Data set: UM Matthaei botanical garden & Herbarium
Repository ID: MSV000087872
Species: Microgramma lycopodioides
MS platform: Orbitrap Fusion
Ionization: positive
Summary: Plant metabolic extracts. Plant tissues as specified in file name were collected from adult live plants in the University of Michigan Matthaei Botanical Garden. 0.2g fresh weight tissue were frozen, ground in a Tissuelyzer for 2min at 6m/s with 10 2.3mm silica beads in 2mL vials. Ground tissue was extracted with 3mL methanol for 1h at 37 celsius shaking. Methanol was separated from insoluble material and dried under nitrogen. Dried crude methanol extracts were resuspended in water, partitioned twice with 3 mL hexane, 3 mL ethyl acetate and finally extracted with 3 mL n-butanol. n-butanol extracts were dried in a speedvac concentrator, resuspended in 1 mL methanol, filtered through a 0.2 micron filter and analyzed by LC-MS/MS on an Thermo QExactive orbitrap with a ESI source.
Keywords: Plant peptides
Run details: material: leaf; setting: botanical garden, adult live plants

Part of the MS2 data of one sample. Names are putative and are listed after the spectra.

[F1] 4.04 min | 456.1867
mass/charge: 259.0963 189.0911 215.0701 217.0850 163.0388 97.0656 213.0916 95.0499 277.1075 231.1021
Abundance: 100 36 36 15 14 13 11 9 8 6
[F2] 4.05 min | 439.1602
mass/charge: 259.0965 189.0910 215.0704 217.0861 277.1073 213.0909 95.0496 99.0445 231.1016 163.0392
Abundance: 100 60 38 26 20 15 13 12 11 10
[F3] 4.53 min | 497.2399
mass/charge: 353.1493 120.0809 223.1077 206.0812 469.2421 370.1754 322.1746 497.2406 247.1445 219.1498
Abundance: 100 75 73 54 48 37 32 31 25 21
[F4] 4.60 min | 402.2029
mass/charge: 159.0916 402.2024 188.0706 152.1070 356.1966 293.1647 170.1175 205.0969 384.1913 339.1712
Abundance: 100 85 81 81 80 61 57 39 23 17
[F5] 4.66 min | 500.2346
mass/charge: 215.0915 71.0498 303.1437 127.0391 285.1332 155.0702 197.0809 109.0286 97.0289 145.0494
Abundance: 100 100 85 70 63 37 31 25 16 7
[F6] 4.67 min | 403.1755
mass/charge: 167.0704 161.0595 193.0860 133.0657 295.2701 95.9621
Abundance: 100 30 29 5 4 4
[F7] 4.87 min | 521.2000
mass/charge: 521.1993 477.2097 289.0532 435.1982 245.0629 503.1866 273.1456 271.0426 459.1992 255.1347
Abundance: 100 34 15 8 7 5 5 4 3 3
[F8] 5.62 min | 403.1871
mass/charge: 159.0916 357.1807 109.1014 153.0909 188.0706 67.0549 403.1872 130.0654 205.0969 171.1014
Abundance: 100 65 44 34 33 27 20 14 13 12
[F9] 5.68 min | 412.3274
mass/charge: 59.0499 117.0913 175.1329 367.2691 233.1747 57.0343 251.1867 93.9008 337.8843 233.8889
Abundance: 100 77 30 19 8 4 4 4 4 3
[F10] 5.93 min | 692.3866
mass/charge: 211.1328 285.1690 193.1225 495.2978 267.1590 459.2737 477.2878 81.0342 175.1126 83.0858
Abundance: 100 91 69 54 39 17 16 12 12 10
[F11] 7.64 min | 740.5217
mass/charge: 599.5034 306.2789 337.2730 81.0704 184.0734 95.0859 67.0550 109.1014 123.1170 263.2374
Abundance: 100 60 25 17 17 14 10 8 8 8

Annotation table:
F1 (456.1867): C21H30NO10+; most likely C21H26O10 as [M+NH4]+. No structure assigned.
Assigned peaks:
  277.1075 C15H17O5+ (C6H13NO5 lost)
  259.0963 C15H15O4+ (C6H15NO6 lost)
  231.1021 C14H15O3+
  217.0850 C13H13O3+
  215.0701 C13H11O3+
  213.0916 C14H13O2+
  189.0911 C12H13O2+
  163.0388 C9H7O3+
  97.0656 C6H9O+
  95.0499 C6H7O+
F2 (439.1602): Composition C21H27O10+; not identified further.
Assigned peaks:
  277.1073 C15H17O5+ (C6H10O5 lost)
  259.0965 C15H15O4+ (C6H12O6 lost)
  231.1016 C14H15O3+
  217.0861 C13H13O3+
  215.0704 C13H11O3+
  213.0909 C14H13O2+
  189.0910 C12H13O2+
  163.0392 C9H7O3+
  99.0445 C5H7O2+
  95.0496 C6H7O+
F3 (497.2399): C26H33N4O6+; most likely C26H32N4O6 as [M+H]+. No structure assigned. Class: Carboxylic acids and derivatives.
Assigned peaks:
  497.2406 C26H33N4O6+ precursor
  370.1754 C20H24N3O4+ (C6H9NO2 lost)
  353.1493 C20H21N2O4+ (C6H12N2O2 lost)
  247.1445 C14H19N2O2+
  223.1077 C11H15N2O3+
  219.1498 C13H19N2O+
  206.0812 C11H12NO3+
  120.0809 C8H10N+
F4 (402.2029): C21H28N3O5+; most likely C21H27N3O5 as [M+H]+. No structure assigned. Class: Carboxylic acids and derivatives.
Assigned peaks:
  402.2024 C21H28N3O5+ precursor
  384.1913 C21H26N3O4+ (H2O lost)
  356.1966 C20H26N3O3+ (CH2O2 lost)
  339.1712 C20H23N2O3+ (CH5NO2 lost)
  293.1647 C19H21N2O+ (C2H7NO4 lost)
  205.0969 C11H13N2O2+ (C10H15NO3 lost)
  188.0706 C11H10NO2+
  170.1175 C9H16NO2+
  159.0916 C10H11N2+
  152.1070 C9H14NO+
F5 (500.2346): Level 3: related to the [M+NH4]+ ion of Glucopyranoside, alpha-D-glucopyranosyl, 3-(2-methylpropanoate), CC(C)C(=O)OC1C(O)C(CO)OC(OC2OC(CO)C(O)C(O)C2O)C1O, with +C4H6O (+70.0419 Da). Formula C20H34O13, [M+NH4]+. Treat the relationship as a lead only.
Assigned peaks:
  303.1437 C14H23O7+ (C6H15NO6 lost)
  215.0915 C10H15O5+
  197.0809 C10H13O4+
  155.0702 C8H11O3+
  145.0494 C6H9O4+
  127.0391 C6H7O3+
  109.0286 C6H5O2+
  97.0289 C5H5O2+
  71.0498 C4H7O+
F6 (403.1755): Composition C22H27O7+; not identified further.
Assigned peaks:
  193.0860 C11H13O3+
  167.0704 C9H11O3+
  161.0595 C10H9O2+
  133.0657 C9H9O+
Structure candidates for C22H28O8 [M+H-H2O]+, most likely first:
  COc1cc(CC(CO)Oc2c(OC)cc(C=CCO)cc2OC)cc(OC)c1O, p=0.19
  none of these, p=0.81
F7 (521.2000): C24H34NaO11+; most likely C24H34O11 as [M+Na]+. No structure assigned.
Assigned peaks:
  521.1993 C24H34NaO11+ precursor
  477.2097 C23H34NaO9+ (CO2 lost)
  459.1992 C23H32NaO8+ (CH2O3 lost)
  435.1982 C21H32NaO8+ (C3H2O3 lost)
  289.0532 C9H14NaO9+
  273.1456 C15H22NaO3+
  271.0426 C9H12NaO8+
  255.1347 C15H20NaO2+
  245.0629 C8H14NaO7+
F8 (403.1871): C21H27N2O6+; most likely C21H26N2O6 as [M+H]+. No structure assigned. Class: Carboxylic acids and derivatives.
Assigned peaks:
  403.1872 C21H27N2O6+ precursor
  357.1807 C20H25N2O4+ (CH2O2 lost)
  205.0969 C11H13N2O2+ (C10H14O4 lost)
  188.0706 C11H10NO2+
  171.1014 C9H15O3+
  159.0916 C10H11N2+
  153.0909 C9H13O2+
  130.0654 C9H8N+
  109.1014 C8H13+
  67.0549 C5H7+
F9 (412.3274): C20H46NO7+; most likely C20H42O7 as [M+NH4]+. No structure assigned. Class: Organooxygen compounds.
Assigned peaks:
  367.2691 C18H39O7+ (C2H7N lost)
  251.1867 C12H27O5+ (C8H19NO2 lost)
  175.1329 C9H19O3+
  117.0913 C6H13O2+
  59.0499 C3H7O+
  57.0343 C3H5O+
Structure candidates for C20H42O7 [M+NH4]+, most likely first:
  CCOC(C)COC(C)COC(C)COC(C)COC(C)COC(C)CO, p=0.24
  CCOCC(C)OCC(C)OCC(C)OCC(C)OCC(C)OCC(C)O, p=0.20
  none of these, p=0.56
F10 (692.3866): Composition C33H58NO14+; not identified further.
Assigned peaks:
  285.1690 C15H25O5+
  267.1590 C15H23O4+
  211.1328 C12H19O3+
  193.1225 C12H17O2+
  175.1126 C12H15O+
  83.0858 C6H11+
  81.0342 C5H5O+
F11 (740.5217): Composition C41H75NO8P+; not identified further. Class: Glycerophospholipids.
Assigned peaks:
  599.5034 C39H67O4+ (C2H8NO4P lost)
  337.2730 C21H37O3+
  306.2789 C20H36NO+
  263.2374 C18H31O+
  184.0734 C5H15NO4P+
  123.1170 C9H15+
  109.1014 C8H13+
  95.0859 C7H11+
  81.0704 C6H9+
  67.0550 C5H7+
